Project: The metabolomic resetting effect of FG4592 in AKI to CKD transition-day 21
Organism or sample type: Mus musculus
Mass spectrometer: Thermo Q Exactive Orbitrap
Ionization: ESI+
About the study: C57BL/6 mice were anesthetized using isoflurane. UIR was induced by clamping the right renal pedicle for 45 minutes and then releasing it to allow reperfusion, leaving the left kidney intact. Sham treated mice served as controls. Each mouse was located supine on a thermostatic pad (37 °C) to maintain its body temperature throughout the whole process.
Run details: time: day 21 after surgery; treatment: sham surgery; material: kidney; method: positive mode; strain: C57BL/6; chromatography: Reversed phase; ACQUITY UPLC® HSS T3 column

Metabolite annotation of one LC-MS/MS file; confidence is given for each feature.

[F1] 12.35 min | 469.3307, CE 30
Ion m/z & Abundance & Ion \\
69.0705 & 23 & C5H9+ \\
81.0704 & 22 & C6H9+ \\
83.0860 & 37 & C6H11+ \\
95.0858 & 26 & C7H11+ \\
99.0808 & 26 & C6H11O+ \\
109.1014 & 33 & C8H13+ \\
157.1009 & 21 & C12H13+ \\
159.1167 & 56 & C12H15+ \\
253.1950 & 22 & C19H25+ \\
297.2209 & 100 & C21H29O+ \\
Interpretation: The ion is C30H45O4+.

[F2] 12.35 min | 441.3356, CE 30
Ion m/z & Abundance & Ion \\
109.1013 & 21 & C8H13+ \\
123.1167 & 27 & C9H15+ \\
157.1011 & 37 & C12H13+ \\
159.1168 & 18 & C12H15+ \\
165.1274 & 20 & C11H17O+ \\
251.1788 & 29 &  \\
253.1950 & 62 & C19H25+ \\
271.2054 & 100 & C19H27O+ \\
272.2097 & 18 &  \\
327.2304 & 19 &  \\
Interpretation: The ion is C29H45O3+. Likely class: Steroids and steroid derivatives.

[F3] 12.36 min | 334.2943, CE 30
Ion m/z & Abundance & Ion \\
57.0706 & 3 & C4H9+ \\
86.0606 & 5 & C4H8NO+ \\
88.0761 & 5 & C4H10NO+ \\
102.0918 & 6 & C5H12NO+ \\
123.1170 & 4 & C9H15+ \\
166.1076 & 7 & C6H16NO4+ \\
242.2477 & 29 & C15H32NO+ (loss of C3H8O3) \\
284.2591 & 3 & C17H34NO2+ (loss of CH6O2) \\
286.2746 & 11 & C17H36NO2+ (loss of CH4O2) \\
334.2946 & 100 & C18H40NO4+ precursor \\
Interpretation: The ion is C18H40NO4+.

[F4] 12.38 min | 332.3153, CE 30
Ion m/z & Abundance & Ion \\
57.0706 & 10 & C4H9+ \\
71.0861 & 11 & C5H11+ \\
81.0704 & 3 & C6H9+ \\
85.1016 & 7 & C6H13+ \\
88.0761 & 21 & C4H10NO+ \\
95.0860 & 4 & C7H11+ \\
114.0721 & 3 &  \\
150.1124 & 15 & C6H16NO3+ \\
270.2790 & 15 & C17H36NO+ (loss of C2H6O2) \\
332.3165 & 100 & C19H42NO3+ precursor \\
Interpretation: The ion is C19H42NO3+.

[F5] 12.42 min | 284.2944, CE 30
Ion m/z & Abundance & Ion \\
57.0705 & 1 & C4H9+ \\
62.0605 & 1 & C2H8NO+ \\
71.0861 & 1 & C5H11+ \\
95.0859 & 1 & C7H11+ \\
244.2634 & 5 & C15H34NO+ (loss of C3H4) \\
284.2946 & 100 & C18H38NO+ precursor \\
Interpretation: The ion is C18H38NO+.

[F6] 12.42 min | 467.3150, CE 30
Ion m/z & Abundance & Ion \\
81.0703 & 50 & C6H9+ \\
99.0807 & 100 & C6H11O+ \\
109.1014 & 15 & C8H13+ \\
115.0755 & 34 & C6H11O2+ \\
127.1118 & 65 & C8H15O+ \\
279.2105 & 22 & C21H27+ \\
282.1975 & 39 & C20H26O+• \\
294.2337 & 16 & C22H30+• \\
297.2210 & 70 & C21H29O+ \\
309.2572 & 31 & C23H33+ \\
Interpretation: Ion formula probably C30H43O4+.

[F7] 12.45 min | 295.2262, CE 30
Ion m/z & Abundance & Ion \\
67.0548 & 20 & C5H7+ \\
71.0861 & 38 & C5H11+ \\
81.0704 & 22 & C6H9+ \\
93.0702 & 20 & C7H9+ \\
95.0859 & 19 & C7H11+ \\
99.0807 & 49 & C6H11O+ \\
121.1012 & 18 & C9H13+ \\
151.1116 & 29 & C10H15O+ \\
277.2160 & 100 & C18H29O2+ (loss of H2O) \\
295.2266 & 83 & C18H31O3+ precursor \\
Interpretation: The ion is C18H31O3+. Likely class: Fatty Acyls.

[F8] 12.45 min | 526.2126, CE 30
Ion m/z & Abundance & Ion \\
84.0449 & 66 &  \\
85.0289 & 47 & C4H5O2+ \\
97.0287 & 22 & C5H5O2+ \\
99.0444 & 18 & C5H7O2+ \\
127.0390 & 29 & C6H7O3+ \\
145.0495 & 44 & C6H9O4+ \\
159.0651 & 15 & C7H11O4+ \\
184.0733 & 36 & C9H12O4+• \\
188.0917 & 100 & C8H14NO4+ \\
341.3045 & 23 &  \\
Interpretation: The ion is best explained as C21H36NO14+.

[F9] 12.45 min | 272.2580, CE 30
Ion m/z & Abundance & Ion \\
69.0341 & 2 &  \\
83.0496 & 17 & C5H7O+ \\
85.0288 & 3 &  \\
86.0605 & 3 &  \\
100.0760 & 7 & C5H10NO+ \\
111.0442 & 8 &  \\
127.0388 & 2 &  \\
254.2476 & 100 & C16H32NO+ (loss of H2O) \\
255.2508 & 11 &  \\
272.2581 & 33 & C16H34NO2+ precursor \\
Interpretation: Likely formula C16H33NO2 ([M+H]+, ion C16H34NO2+).
Structure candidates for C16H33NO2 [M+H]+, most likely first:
CCCCCCCCCCCCN1CCOC(O)C1 (in silico): 11%
none of these: 89%

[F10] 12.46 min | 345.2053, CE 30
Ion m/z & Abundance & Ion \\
69.0705 & 20 & C5H9+ \\
81.0703 & 67 & C6H9+ \\
99.0807 & 100 & C6H11O+ \\
115.0755 & 24 & C6H11O2+ \\
127.1118 & 35 & C8H15O+ \\
175.1116 & 41 & C12H15O+ \\
185.1324 & 30 & C14H17+ \\
187.1481 & 38 & C14H19+ \\
283.2055 & 14 & C20H27O+ (loss of CH2O3) \\
327.1951 & 26 & C21H27O3+ (loss of H2O) \\
Interpretation: The ion is C21H29O4+.

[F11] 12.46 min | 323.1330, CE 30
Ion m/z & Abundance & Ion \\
71.0498 & 51 & C4H7O+ \\
75.0445 & 6 & C3H7O2+ \\
83.0496 & 11 & C5H7O+ \\
85.0289 & 100 & C4H5O2+ \\
97.0288 & 6 & C5H5O2+ \\
101.0601 & 7 & C5H9O2+ \\
111.0443 & 8 & C6H7O2+ \\
127.0390 & 8 & C6H7O3+ \\
129.0547 & 28 & C6H9O3+ \\
145.0496 & 8 & C6H9O4+ \\
Interpretation: The ion is C13H23O9+. Likely class: Organooxygen compounds.
Structure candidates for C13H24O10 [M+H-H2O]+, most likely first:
methyl 2-O-fucopyranosyl-galactoside, COC1OC(CO)C(O)C(O)C1OC1OC(C)C(O)C(O)C1O: 6%
COC1C(O)C(CO)OC(O)C1OC1OC(C)C(O)C(O)C1O: 6%
none of these: 88%

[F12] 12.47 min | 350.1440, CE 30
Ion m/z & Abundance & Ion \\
83.0496 & 28 & C5H7O+ \\
84.0449 & 90 & C4H6NO+ \\
85.0288 & 73 & C4H5O2+ \\
111.0443 & 26 & C6H7O2+ \\
126.0549 & 26 & C6H8NO2+ \\
127.0390 & 22 & C6H7O3+ \\
145.0495 & 33 & C6H9O4+ \\
170.0813 & 24 & C8H12NO3+ \\
188.0917 & 100 & C8H14NO4+ \\
350.1436 & 18 & C14H24NO9+ precursor \\
Interpretation: The ion is C14H24NO9+. Likely class: Organooxygen compounds.

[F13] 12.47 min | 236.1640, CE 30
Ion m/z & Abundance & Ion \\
57.0706 & 22 & C4H9+ \\
71.0861 & 26 & C5H11+ \\
83.0496 & 19 & C5H7O+ \\
96.0447 & 7 & C5H6NO+ \\
111.0443 & 4 & C6H7O2+ \\
124.0394 & 54 & C6H6NO2+ \\
131.0855 & 9 & C10H11+ \\
172.9774 & 3 &  \\
208.1695 & 8 & C13H22NO+ (loss of CO) \\
236.1643 & 100 & C14H22NO2+ precursor \\
Interpretation: The ion is C14H22NO2+.

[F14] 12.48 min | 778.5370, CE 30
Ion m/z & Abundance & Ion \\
86.0969 & 6 & C5H12N+ \\
184.0733 & 100 & C5H15NO4P+ \\
185.0772 & 2 &  \\
Interpretation: Level 3: PC 36:6 | C44H76NO8P | [M+H]+.

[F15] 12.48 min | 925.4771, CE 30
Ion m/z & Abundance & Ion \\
81.0704 & 34 & C6H9+ \\
85.0289 & 57 & C4H5O2+ \\
99.0808 & 100 & C6H11O+ \\
111.0443 & 43 & C6H7O2+ \\
127.1118 & 97 & C8H15O+ \\
129.0546 & 36 & C6H9O3+ \\
297.2210 & 45 & C21H29O+ \\
309.2568 & 27 &  \\
345.2067 & 24 & C21H29O4+ \\
467.3149 & 37 & C30H43O4+ \\
Interpretation: The ion is C47H73O18+.

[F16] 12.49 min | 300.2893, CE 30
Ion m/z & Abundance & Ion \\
60.0451 & 2 & C2H6NO+ \\
69.0705 & 4 & C5H9+ \\
81.0704 & 5 & C6H9+ \\
95.0860 & 5 & C7H11+ \\
99.0806 & 2 & C6H11O+ \\
109.1013 & 2 & C8H13+ \\
132.1018 & 8 & C6H14NO2+ \\
272.2950 & 8 & C17H38NO+ (loss of CO) \\
282.2797 & 4 & C18H36NO+ (loss of H2O) \\
300.2895 & 100 & C18H38NO2+ precursor \\
Interpretation: The ion is C18H38NO2+.

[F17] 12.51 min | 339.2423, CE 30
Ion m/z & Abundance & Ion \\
211.1228 & 12 & C14H15N2+ \\
227.1177 & 4 &  \\
240.1255 & 3 &  \\
241.1333 & 100 & C15H17N2O+ (loss of C7H14) \\
309.2322 & 14 & C21H29N2+ (loss of CH2O) \\
339.2428 & 17 & C22H31N2O+ precursor \\
Interpretation: The ion is C22H31N2O+.

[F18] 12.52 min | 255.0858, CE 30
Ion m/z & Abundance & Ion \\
69.0341 & 23 & C4H5O+ \\
81.0341 & 16 & C5H5O+ \\
83.0496 & 100 & C5H7O+ \\
85.0289 & 17 & C4H5O2+ \\
95.0859 & 13 & C7H11+ \\
97.0289 & 19 & C5H5O2+ \\
99.0444 & 18 & C5H7O2+ \\
109.0283 & 16 & C6H5O2+ \\
111.0443 & 87 & C6H7O2+ \\
127.0389 & 21 & C6H7O3+ \\
Interpretation: The ion is C12H15O6+.

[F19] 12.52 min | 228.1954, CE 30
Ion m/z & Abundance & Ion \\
67.0549 & 21 & C5H7+ \\
81.0704 & 38 & C6H9+ \\
83.0860 & 46 & C6H11+ \\
95.0859 & 100 & C7H11+ \\
97.1015 & 31 & C7H13+ \\
109.1014 & 68 & C8H13+ \\
133.1012 & 20 & C10H13+ (loss of C3H13NO2) \\
163.9648 & 23 &  \\
175.1480 & 58 & C13H19+ (loss of 2 H2O + NH3) \\
193.1588 & 21 & C13H21O+ (loss of H2O + NH3) \\
Interpretation: The ion is C13H26NO2+. Likely class: Fatty Acyls.

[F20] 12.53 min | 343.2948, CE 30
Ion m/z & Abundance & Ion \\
228.1254 & 5 &  \\
229.1290 & 10 &  \\
230.1348 & 2 &  \\
240.2319 & 100 & C15H30NO+ \\
241.2352 & 10 &  \\
242.1370 & 4 &  \\
243.1398 & 7 &  \\
297.2279 & 7 &  \\
Interpretation: The ion is C19H39N2O3+. Likely class: Carboxylic acids and derivatives.

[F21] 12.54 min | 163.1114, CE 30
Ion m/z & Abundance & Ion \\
107.0494 & 100 & C7H7O+ (loss of C4H8) \\
108.0527 & 5 &  \\
135.0804 & 76 & C9H11O+ (loss of C2H4) \\
136.0839 & 5 &  \\
163.1116 & 52 & C11H15O+ precursor \\
Interpretation: The ion is C11H15O+.
Structure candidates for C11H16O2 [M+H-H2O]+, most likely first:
1-(4-ethoxyphenyl)propan-1-ol, CCOc1ccc(C(O)CC)cc1: 18%
none of these: 82%

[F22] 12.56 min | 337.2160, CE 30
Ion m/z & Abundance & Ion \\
57.0707 & 18 & C4H9+ \\
69.0705 & 4 & C5H9+ \\
81.0704 & 5 & C6H9+ \\
95.0860 & 5 & C7H11+ \\
97.1015 & 4 &  \\
109.1016 & 3 &  \\
189.0058 & 5 &  \\
281.1535 & 100 & C19H21O2+ (loss of C4H8) \\
282.1569 & 11 &  \\
337.2168 & 5 & C23H29O2+ precursor \\
Interpretation: The ion is C23H29O2+.

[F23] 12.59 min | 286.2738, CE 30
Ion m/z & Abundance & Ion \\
57.0706 & 5 & C4H9+ \\
71.0861 & 6 & C5H11+ \\
86.0605 & 17 & C4H8NO+ \\
100.0760 & 36 & C5H10NO+ \\
104.0710 & 6 & C4H10NO2+ \\
118.0864 & 7 & C5H12NO2+ \\
183.0287 & 16 &  \\
268.2634 & 100 & C17H34NO+ (loss of H2O) \\
269.2668 & 11 &  \\
286.2740 & 59 & C17H36NO2+ precursor \\
Interpretation: Likely formula C17H35NO2 ([M+H]+, ion C17H36NO2+).

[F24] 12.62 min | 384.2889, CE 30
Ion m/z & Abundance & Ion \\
283.1692 & 100 & C19H23O2+ \\
284.1724 & 11 &  \\
339.2315 & 26 & C23H31O2+ (loss of C2H7N) \\
340.2351 & 4 &  \\
Interpretation: The ion is C25H38NO2+. Likely class: Benzene and substituted derivatives.

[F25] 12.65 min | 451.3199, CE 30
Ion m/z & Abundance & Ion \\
55.0550 & 25 & C4H7+ \\
69.0705 & 49 & C5H9+ \\
83.0860 & 100 & C6H11+ \\
109.1013 & 48 & C8H13+ \\
253.1946 & 35 & C19H25+ \\
279.2105 & 33 & C21H27+ \\
281.2258 & 27 & C21H29+ \\
282.1977 & 67 & C20H26O+• \\
297.2213 & 73 & C21H29O+ \\
392.3066 & 27 &  \\
Interpretation: The ion is C30H43O3+.

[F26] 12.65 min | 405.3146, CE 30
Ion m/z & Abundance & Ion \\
69.0705 & 12 & C5H9+ \\
95.0859 & 14 & C7H11+ \\
109.1014 & 15 & C8H13+ \\
123.1169 & 15 & C9H15+ \\
157.1010 & 14 & C12H13+ \\
165.1273 & 51 & C11H17O+ \\
251.1790 & 54 & C19H23+ \\
253.1948 & 100 & C19H25+ \\
254.1981 & 12 &  \\
405.3149 & 15 & C29H41O+ precursor \\
Interpretation: Ion formula probably C29H41O+.

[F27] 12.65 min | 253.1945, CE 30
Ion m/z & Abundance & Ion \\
95.0858 & 1 & C7H11+ \\
109.1013 & 1 & C8H13+ \\
159.1167 & 1 & C12H15+ (loss of C7H10) \\
169.1010 & 2 & C13H13+ (loss of C6H12) \\
183.1168 & 2 & C14H15+ (loss of C5H10) \\
197.1326 & 3 & C15H17+ (loss of C4H8) \\
210.1394 & 1 &  \\
211.1475 & 2 & C16H19+ (loss of C3H6) \\
238.1714 & 3 & C18H22+• \\
253.1949 & 100 & C19H25+ precursor \\
Interpretation: The ion is C19H25+.

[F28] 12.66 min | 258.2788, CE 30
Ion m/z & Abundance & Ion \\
57.0706 & 4 & C4H9+ \\
58.0658 & 3 & C3H8N+ \\
71.0861 & 3 & C5H11+ \\
72.0450 & 2 &  \\
76.0762 & 15 & C3H10NO+ \\
85.1016 & 2 & C6H13+ \\
88.0762 & 1 & C4H10NO+ \\
212.2373 & 1 & C14H30N+ (loss of C2H6O) \\
258.2790 & 100 & C16H36NO+ precursor \\
Interpretation: The ion is C16H36NO+.

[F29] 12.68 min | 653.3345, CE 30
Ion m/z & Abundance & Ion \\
95.0858 & 10 & C7H11+ \\
109.1014 & 10 & C8H13+ \\
123.1169 & 15 & C9H15+ \\
157.1010 & 23 &  \\
165.1273 & 11 & C11H17O+ \\
251.1790 & 21 &  \\
253.1947 & 100 &  \\
327.2312 & 10 &  \\
403.2474 & 20 & C17H32FN6O4+ \\
483.2046 & 14 & C23H26FN7O4+• \\
Interpretation: Formula only (level 4): C33H42F2N8O4, [M+H]+.

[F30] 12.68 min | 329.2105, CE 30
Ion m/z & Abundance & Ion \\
55.0550 & 25 & C4H7+ \\
69.0705 & 38 & C5H9+ \\
83.0860 & 72 & C6H11+ \\
87.0444 & 23 & C4H7O2+ \\
145.1009 & 13 & C11H13+ \\
157.1011 & 22 & C12H13+ \\
159.1168 & 100 & C12H15+ \\
171.1167 & 21 & C13H15+ \\
173.1324 & 17 & C13H17+ \\
175.1119 & 15 & C12H15O+ \\
Interpretation: The ion is C21H29O3+.

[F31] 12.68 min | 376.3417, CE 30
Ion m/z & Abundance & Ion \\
132.1017 & 2 &  \\
270.2785 & 3 &  \\
284.2947 & 8 & C18H38NO+ (loss of C3H8O3) \\
314.3048 & 43 & C19H40NO2+ (loss of C2H6O2) \\
315.3080 & 5 &  \\
376.3416 & 100 & C21H46NO4+ precursor \\
Interpretation: The ion is C21H46NO4+.

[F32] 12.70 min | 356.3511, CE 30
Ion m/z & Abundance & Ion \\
57.0706 & 70 & C4H9+ \\
69.0705 & 65 & C5H9+ \\
81.0704 & 62 & C6H9+ \\
83.0859 & 83 & C6H11+ \\
95.0858 & 57 & C7H11+ \\
97.1015 & 100 & C7H13+ \\
111.1170 & 56 & C8H15+ \\
244.1200 & 68 &  \\
312.2184 & 71 &  \\
338.3415 & 74 & C22H44NO+ (loss of H2O) \\
Interpretation: Ion formula probably C22H46NO2+.

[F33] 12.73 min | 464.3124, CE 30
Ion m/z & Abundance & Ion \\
81.0705 & 3 &  \\
95.0862 & 3 &  \\
109.1016 & 3 &  \\
155.0107 & 6 & C3H8O5P+ \\
184.0739 & 7 & C5H15NO4P+ \\
292.2995 & 100 & C20H38N+ \\
293.3026 & 10 &  \\
310.3102 & 40 & C20H40NO+ \\
390.2774 & 9 & C20H41NO4P+ (loss of C3H6O2) \\
446.3043 & 6 & C23H45NO5P+ (loss of H2O) \\
Interpretation: Likely formula C23H46NO6P ([M+H]+, ion C23H47NO6P+). Likely class: Glycerophospholipids.
Structure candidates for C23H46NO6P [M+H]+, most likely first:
CCCCCC=CCC=CCCCCCCCCNCCOP(=O)(O)OCC(O)CO (in silico): 13%
none of these: 87%

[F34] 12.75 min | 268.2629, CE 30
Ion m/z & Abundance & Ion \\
57.0707 & 2 & C4H9+ \\
69.0705 & 1 & C5H9+ \\
81.0703 & 2 & C6H9+ \\
86.0604 & 3 & C4H8NO+ \\
95.0860 & 2 & C7H11+ \\
100.0760 & 12 & C5H10NO+ \\
136.0616 & 6 &  \\
238.2527 & 3 & C16H32N+ (loss of CH2O) \\
250.2522 & 2 &  \\
268.2632 & 100 & C17H34NO+ precursor \\
Interpretation: The ion is C17H34NO+.

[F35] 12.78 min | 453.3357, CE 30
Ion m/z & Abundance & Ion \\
95.0857 & 39 & C7H11+ \\
107.0858 & 26 & C8H11+ \\
109.1014 & 100 & C8H13+ \\
127.1118 & 77 & C8H15O+ \\
133.1010 & 26 & C10H13+ \\
159.1165 & 38 & C12H15+ \\
187.1481 & 39 & C14H19+ \\
253.1940 & 34 &  \\
269.2261 & 38 & C20H29+ \\
391.3357 & 24 & C29H43+ (loss of CH2O3) \\
Interpretation: The ion is C30H45O3+.

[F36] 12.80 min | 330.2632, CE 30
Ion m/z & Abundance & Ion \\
57.0706 & 14 & C4H9+ \\
71.0861 & 11 & C5H11+ \\
73.0289 & 51 & C3H5O2+ \\
85.1016 & 10 & C6H13+ \\
87.0444 & 100 & C4H7O2+ \\
88.0760 & 28 & C4H10NO+ \\
258.2425 & 12 & C15H32NO2+ (loss of C3H4O2) \\
270.2788 & 57 &  \\
284.2581 & 61 & C17H34NO2+ (loss of CH2O2) \\
330.2629 & 79 & C18H36NO4+ precursor \\
Interpretation: Likely formula C18H35NO4 ([M+H]+, ion C18H36NO4+).

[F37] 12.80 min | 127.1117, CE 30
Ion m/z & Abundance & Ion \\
67.0549 & 16 & C5H7+ (loss of C3H8O) \\
69.0705 & 33 & C5H9+ (loss of C3H6O) \\
71.0497 & 14 & C4H7O+ (loss of C4H8) \\
82.0656 & 43 &  \\
84.0448 & 12 &  \\
86.0604 & 26 &  \\
100.0760 & 15 &  \\
105.0733 & 13 &  \\
109.1013 & 100 & C8H13+ (loss of H2O) \\
110.0238 & 17 &  \\
Interpretation: The ion is C8H15O+. May be an in-source fragment.

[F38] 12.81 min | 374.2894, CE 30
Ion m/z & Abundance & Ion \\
73.0289 & 15 & C3H5O2+ \\
116.0708 & 2 &  \\
212.2366 & 11 & C14H30N+ \\
284.2581 & 74 & C17H34NO2+ (loss of C3H6O3) \\
285.2612 & 10 &  \\
302.2690 & 10 & C17H36NO3+ (loss of C3H4O2) \\
328.2842 & 39 & C19H38NO3+ (loss of CH2O2) \\
329.2876 & 3 &  \\
342.0724 & 2 &  \\
374.2895 & 100 & C20H40NO5+ precursor \\
Interpretation: Ion formula probably C20H40NO5+.
